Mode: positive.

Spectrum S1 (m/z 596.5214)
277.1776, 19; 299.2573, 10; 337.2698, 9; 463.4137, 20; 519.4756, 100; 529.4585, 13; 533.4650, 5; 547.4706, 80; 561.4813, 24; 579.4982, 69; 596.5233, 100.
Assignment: Ion C36H70NO5+, likely [M+NH4]+ of C36H66O5; structure open. Class: Glycerolipids. RT = 7.3 min.
Peaks:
- 299.2573 C18H35O3+
- 463.4137 C30H55O3+ loss of C6H15NO2
- 519.4756 C34H63O3+ loss of C2H7NO2
- 529.4585 C35H61O3+ loss of CH9NO2
- 547.4706 C35H63O4+ loss of CH7NO
- 579.4982 C36H67O5+ loss of NH3
- 596.5233 C36H70NO5+ precursor

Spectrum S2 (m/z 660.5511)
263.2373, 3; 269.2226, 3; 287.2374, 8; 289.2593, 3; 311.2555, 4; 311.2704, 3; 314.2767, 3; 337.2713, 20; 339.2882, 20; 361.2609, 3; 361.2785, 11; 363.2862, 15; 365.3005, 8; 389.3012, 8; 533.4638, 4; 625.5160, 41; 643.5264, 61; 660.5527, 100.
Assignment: Fragments are those of a diacylglycerol. Mass fits DG 38:5, C41H70O5, as [M+NH4]+. Sum composition; the individual chains are not resolved. RT = 7.5 min.
Peaks:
- 263.2373 C18H31O+
- 287.2374 C20H31O+
- 337.2713 C21H37O3+
- 339.2882 C21H39O3+
- 625.5160 C41H69O4+ loss of H2O + NH3
- 643.5264 C41H71O5+ loss of NH3
- 660.5527 C41H74NO5+ precursor

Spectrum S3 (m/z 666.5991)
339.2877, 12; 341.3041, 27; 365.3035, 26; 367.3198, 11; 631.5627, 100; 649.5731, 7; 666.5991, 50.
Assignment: Lipid: DG 38:2 (C41H76O5, [M+NH4]+). RT = 8.6 min.
Peaks:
- 339.2877 C21H39O3+
- 341.3041 C21H41O3+
- 365.3035 C23H41O3+
- 367.3198 C23H43O3+
- 631.5627 C41H75O4+ loss of H2O + NH3
- 649.5731 C41H77O5+ loss of NH3
- 666.5991 C41H80NO5+ precursor

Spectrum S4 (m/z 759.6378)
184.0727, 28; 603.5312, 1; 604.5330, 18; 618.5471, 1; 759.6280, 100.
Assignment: [M+H]+ of SM 38:1;O2, C43H87N2O6P (rule-based lipid annotation). RT = 7.1 min.
Peaks:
- 184.0727 C5H15NO4P+
- 759.6280 C43H88N2O6P+ precursor

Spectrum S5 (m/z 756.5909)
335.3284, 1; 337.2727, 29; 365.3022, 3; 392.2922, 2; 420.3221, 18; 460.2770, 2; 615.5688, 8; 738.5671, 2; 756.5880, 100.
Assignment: Ion C43H83NO7P+, likely [M+H]+ of C43H82NO7P; structure open. Class: Glycerophospholipids. RT = 7.9 min.
Peaks:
- 335.3284 C23H43O+
- 337.2727 C21H37O3+
- 365.3022 C23H41O3+
- 420.3221 C22H47NO4P+
- 615.5688 C41H75O3+ loss of C2H8NO4P
- 756.5880 C43H83NO7P+ precursor

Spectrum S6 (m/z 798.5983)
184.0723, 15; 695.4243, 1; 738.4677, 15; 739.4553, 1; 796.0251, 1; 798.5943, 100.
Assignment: Ion formula C45H85NO8P+; adduct and structure open. Class: Glycerophospholipids. RT = 6.7 min.
Peaks:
- 184.0723 C5H15NO4P+
- 798.5943 C45H85NO8P+ precursor

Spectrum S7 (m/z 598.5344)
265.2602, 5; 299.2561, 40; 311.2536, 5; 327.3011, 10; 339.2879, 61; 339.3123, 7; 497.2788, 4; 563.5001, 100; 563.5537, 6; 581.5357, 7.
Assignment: Ion C36H72NO5+, likely [M+NH4]+ of C36H68O5; structure open. Class: Glycerolipids. RT = 7.7 min.
Peaks:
- 299.2561 C18H35O3+
- 339.2879 C21H39O3+
- 563.5001 C36H67O4+ loss of H2O + NH3

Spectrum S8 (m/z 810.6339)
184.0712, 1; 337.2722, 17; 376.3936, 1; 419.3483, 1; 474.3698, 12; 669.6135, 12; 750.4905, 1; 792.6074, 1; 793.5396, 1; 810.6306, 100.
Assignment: Ion formula C47H89NO7P+; adduct and structure open. Class: Glycerophospholipids. RT = 8.3 min.
Peaks:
- 337.2722 C21H37O3+
- 376.3936 C26H50N+
- 474.3698 C26H53NO4P+
- 669.6135 C45H81O3+ loss of C2H8NO4P
- 810.6306 C47H89NO7P+ precursor

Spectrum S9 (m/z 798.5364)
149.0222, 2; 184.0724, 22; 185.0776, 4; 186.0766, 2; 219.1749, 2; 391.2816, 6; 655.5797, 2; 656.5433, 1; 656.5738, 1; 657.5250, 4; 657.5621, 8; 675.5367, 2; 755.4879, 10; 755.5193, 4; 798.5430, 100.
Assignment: Ion formula C45H78NNaO7P+; adduct and structure open. Class: Glycerophospholipids. Another ion of the same compound would help confirm this. RT = 7.2 min.
Peaks:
- 149.0222 C8H5O3+
- 219.1749 C15H23O+
- 656.5738 C44H75NNaO+ loss of CH3O6P
- 657.5250 C41H72NO3P+•
- 755.4879 C42H71NNaO7P+•
- 798.5430 C45H78NNaO7P+ precursor

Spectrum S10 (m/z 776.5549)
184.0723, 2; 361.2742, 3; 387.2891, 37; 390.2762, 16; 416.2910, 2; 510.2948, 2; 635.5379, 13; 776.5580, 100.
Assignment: Ion formula C45H79NO7P+; adduct and structure open. Class: Glycerophospholipids. RT = 6.8 min.
Peaks:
- 184.0723 C5H15NO4P+
- 361.2742 C23H37O3+
- 387.2891 C25H39O3+
- 416.2910 C22H43NO4P+
- 510.2948 C27H45NO6P+
- 635.5379 C43H71O3+ loss of C2H8NO4P
- 776.5580 C45H79NO7P+ precursor

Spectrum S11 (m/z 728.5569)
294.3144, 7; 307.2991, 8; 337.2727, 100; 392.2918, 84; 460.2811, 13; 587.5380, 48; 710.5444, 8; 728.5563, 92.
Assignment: Ion formula C41H79NO7P+; adduct and structure open. Class: Glycerophospholipids. RT = 7.3 min.
Peaks:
- 294.3144 C20H40N+
- 307.2991 C21H39O+
- 337.2727 C21H37O3+
- 460.2811 C23H43NO6P+
- 587.5380 C39H71O3+ loss of C2H8NO4P
- 710.5444 C41H77NO6P+ loss of H2O
- 728.5563 C41H79NO7P+ precursor

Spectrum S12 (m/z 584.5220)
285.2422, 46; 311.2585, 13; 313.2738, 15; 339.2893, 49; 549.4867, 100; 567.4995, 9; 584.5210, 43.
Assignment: Fragments are those of a diacylglycerol. Mass fits DG 14:0_18:1, C35H66O5, as [M+NH4]+. Double-bond positions are not determined. RT = 7.5 min.
Peaks:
- 285.2422 C17H33O3+
- 311.2585 C19H35O3+
- 313.2738 C19H37O3+
- 339.2893 C21H39O3+
- 549.4867 C35H65O4+ loss of H2O + NH3
- 567.4995 C35H67O5+ loss of NH3
- 584.5210 C35H70NO5+ precursor

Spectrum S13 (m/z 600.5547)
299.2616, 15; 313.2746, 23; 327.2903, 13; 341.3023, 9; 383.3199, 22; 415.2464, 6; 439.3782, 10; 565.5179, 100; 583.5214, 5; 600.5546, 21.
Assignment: Fragments are those of a diacylglycerol. Mass fits DG 33:0, C36H70O5, as [M+NH4]+. Sum composition; the individual chains are not resolved. RT = 8.2 min.
Peaks:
- 299.2616 C21H33N+•
- 313.2746 C19H37O3+
- 327.2903 C20H39O3+
- 565.5179 C36H69O4+ loss of H2O + NH3
- 600.5546 C36H74NO5+ precursor

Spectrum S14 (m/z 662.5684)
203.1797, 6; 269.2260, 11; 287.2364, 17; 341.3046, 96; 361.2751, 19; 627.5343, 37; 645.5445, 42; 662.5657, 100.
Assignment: Lipid: DG 18:0_20:4 (C41H72O5, [M+NH4]+). Chain lengths come from the fragments; sn-positions and double-bond positions are open. RT = 8.2 min.
Peaks:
- 203.1797 C15H23+
- 269.2260 C20H29+
- 287.2364 C20H31O+
- 341.3046 C21H41O3+
- 627.5343 C41H71O4+ loss of H2O + NH3
- 645.5445 C41H73O5+ loss of NH3
- 662.5657 C41H76NO5+ precursor

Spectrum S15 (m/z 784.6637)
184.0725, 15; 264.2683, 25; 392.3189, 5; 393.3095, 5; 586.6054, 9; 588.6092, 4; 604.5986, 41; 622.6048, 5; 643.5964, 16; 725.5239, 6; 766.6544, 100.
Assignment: Ion C46H90NO8+, likely [M+H]+ of C46H89NO8; structure open. Class: Sphingolipids. RT = 7.9 min.
Peaks:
- 184.0725 C9H12O4+•
- 264.2683 C18H34N+
- 588.6092 C40H78NO+ loss of C6H12O7
- 604.5986 C40H78NO2+ loss of C6H12O6
- 766.6544 C46H88NO7+ loss of H2O

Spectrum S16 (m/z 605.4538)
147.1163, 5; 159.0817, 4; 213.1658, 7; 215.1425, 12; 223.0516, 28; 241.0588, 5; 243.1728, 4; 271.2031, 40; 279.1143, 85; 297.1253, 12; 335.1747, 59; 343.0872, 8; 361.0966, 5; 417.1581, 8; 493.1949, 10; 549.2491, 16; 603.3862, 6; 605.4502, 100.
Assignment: Ion formula probably C35H66KO5+. RT = 7.5 min.
Peaks:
- 147.1163 C11H15+
- 215.1425 C15H19O+
- 223.0516 C13H12KO+
- 243.1728 C17H23O+
- 279.1143 C17H20KO+
- 605.4502 C35H66KO5+ precursor

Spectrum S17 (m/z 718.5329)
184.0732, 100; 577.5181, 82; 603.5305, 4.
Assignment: Ion formula C39H77NO8P+; adduct and structure open. Class: Glycerophospholipids. RT = 6.8 min.
Peaks:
- 184.0732 C5H15NO4P+
- 577.5181 C37H69O4+ loss of C2H8NO4P

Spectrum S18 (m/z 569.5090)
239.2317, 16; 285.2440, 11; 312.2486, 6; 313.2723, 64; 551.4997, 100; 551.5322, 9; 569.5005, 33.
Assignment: Ion formula probably C35H69O5+. RT = 7.9 min.
Peaks:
- 313.2723 C19H37O3+
- 551.4997 C35H67O4+ loss of H2O

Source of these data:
Organism or sample type: Homo sapiens
Study design: Obese subfertile women underwent a very low energy diet with liquid meal replacement or standard dietary counseling and education. Plasma was profiled before and after the intervention to assess metabolic effects of weight reduction.
Material: plasma
Dataset: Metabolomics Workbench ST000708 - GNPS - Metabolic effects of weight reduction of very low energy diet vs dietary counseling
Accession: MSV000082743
